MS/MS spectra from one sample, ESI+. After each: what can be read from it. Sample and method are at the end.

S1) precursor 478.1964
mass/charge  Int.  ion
450.2014  1.00  C25H28N3O5+ (loss of CO)
460.1859  0.97  C26H26N3O5+ (loss of H2O)
478.1959  0.64  C26H28N3O6+ (precursor)
297.1227  0.32  C17H17N2O3+ (loss of C9H11NO3)
390.1805  0.05  C23H24N3O3+ (loss of C3H4O3)
432.1912  0.05  C25H26N3O4+ (loss of CH2O2)
271.1074  0.05  C15H15N2O3+
387.1574  0.04  C25H23O4+ (loss of CH5N3O2)
269.1280  0.04  C16H17N2O2+
287.1387  0.02
285.1227  0.02
418.1750  0.02
148.0755  0.01
313.1180  0.01
359.1627  0.01
Annotation?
Ion formula C26H28N3O6+; adduct and structure open. Likely class: Tetrapyrroles and derivatives. Confidence 1.00. Retention time: 175 s.
Possible structures for C26H27N3O6 [M+H]+ (probability): C=CC1=C(C)C(=O)N=C1C=c1[nH]c(=Cc2[nH]c(C=O)c(C)c2CCC(=O)O)c(CCC(=O)O)c1C (in silico) 0.06; C=CC1=C(C)C(C=c2[nH]c(=Cc3[nH]c(C=O)c(C)c3CCC(=O)O)c(CCC(=O)O)c2C)=NC1=O (in silico) 0.06; none of these 0.88

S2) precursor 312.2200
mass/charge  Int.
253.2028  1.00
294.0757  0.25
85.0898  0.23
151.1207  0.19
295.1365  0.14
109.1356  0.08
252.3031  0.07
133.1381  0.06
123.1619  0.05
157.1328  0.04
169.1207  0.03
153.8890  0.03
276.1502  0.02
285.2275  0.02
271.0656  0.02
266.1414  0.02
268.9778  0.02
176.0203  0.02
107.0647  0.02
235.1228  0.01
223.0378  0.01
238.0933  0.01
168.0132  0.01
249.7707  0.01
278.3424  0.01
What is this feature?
No annotation. Retention time: 178 s.

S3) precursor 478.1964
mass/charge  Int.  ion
450.2012  1.00  C25H28N3O5+ (loss of CO)
460.1856  0.98  C26H26N3O5+ (loss of H2O)
478.1956  0.65  C26H28N3O6+ (precursor)
297.1226  0.33  C17H17N2O3+ (loss of C9H11NO3)
387.1572  0.05  C25H23O4+ (loss of CH5N3O2)
390.1804  0.05  C23H24N3O3+ (loss of C3H4O3)
271.1069  0.05  C15H15N2O3+
432.1910  0.04  C25H26N3O4+ (loss of CH2O2)
269.1277  0.04  C16H17N2O2+
418.1754  0.03
285.1234  0.02
287.1384  0.02
194.0804  0.01
313.1178  0.01
164.9196  0.01
400.1667  0.01
166.0859  0.01
164.0702  0.01
359.1622  0.01
148.0753  0.01
Identity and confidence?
Ion formula C26H28N3O6+; adduct and structure open. Likely class: Tetrapyrroles and derivatives. Confidence 1.00. Retention time: 187 s.
Possible structures for C26H27N3O6 [M+H]+ (probability): C=CC1=C(C)C(=O)N=C1C=c1[nH]c(=Cc2[nH]c(C=O)c(C)c2CCC(=O)O)c(CCC(=O)O)c1C (in silico) 0.06; C=CC1=C(C)C(C=c2[nH]c(=Cc3[nH]c(C=O)c(C)c3CCC(=O)O)c(CCC(=O)O)c2C)=NC1=O (in silico) 0.06; none of these 0.88

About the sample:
Source: Homo sapiens
Mass spectrometer: LTQ Velos ETD
Preparation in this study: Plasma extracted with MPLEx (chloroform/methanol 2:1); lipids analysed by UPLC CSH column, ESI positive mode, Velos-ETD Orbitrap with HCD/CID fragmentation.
Material: blood plasma
Method: LC-MS/MS lipidomics, positive mode
Clinical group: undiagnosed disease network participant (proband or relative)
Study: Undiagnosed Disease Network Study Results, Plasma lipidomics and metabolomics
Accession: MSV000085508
